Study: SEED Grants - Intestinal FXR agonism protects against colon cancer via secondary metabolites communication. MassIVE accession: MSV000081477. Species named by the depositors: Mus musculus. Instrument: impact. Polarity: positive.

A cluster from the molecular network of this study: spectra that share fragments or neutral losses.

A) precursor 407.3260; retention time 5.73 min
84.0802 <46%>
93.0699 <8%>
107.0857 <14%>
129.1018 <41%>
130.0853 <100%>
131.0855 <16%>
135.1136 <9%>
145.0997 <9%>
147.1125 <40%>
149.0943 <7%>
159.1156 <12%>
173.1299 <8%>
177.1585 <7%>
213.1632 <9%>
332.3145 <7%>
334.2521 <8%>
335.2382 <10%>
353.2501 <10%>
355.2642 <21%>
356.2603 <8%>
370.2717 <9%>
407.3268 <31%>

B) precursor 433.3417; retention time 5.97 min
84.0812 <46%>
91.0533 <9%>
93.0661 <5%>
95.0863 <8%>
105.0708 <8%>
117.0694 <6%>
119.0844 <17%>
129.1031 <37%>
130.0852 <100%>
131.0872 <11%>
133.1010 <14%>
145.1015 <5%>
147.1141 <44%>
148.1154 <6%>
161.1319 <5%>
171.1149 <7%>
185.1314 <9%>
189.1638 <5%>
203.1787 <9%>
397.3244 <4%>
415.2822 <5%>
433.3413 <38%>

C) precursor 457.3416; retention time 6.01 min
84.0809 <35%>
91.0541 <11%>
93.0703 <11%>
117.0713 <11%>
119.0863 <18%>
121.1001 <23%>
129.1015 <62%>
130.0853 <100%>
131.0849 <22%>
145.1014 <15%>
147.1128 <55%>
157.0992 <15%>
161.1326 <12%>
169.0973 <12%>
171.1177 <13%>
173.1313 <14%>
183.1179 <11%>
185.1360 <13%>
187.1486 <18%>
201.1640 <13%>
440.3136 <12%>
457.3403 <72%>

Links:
C = B +C2 (23.9999)
B = A +C2H2 (26.0156)

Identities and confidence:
C: Level 3: C28H44N2O3 | [M+H]+ | FA 22:6 amide of lysine or isomer. (N-acyl amide)
B: [M+H]+ of FA 20:4 amide of lysine, C26H44N2O3.
A: Level 3: C24H42N2O3 | [M+H]+ | FA 18:3 amide of lysine or isomer. (N-acyl amide)
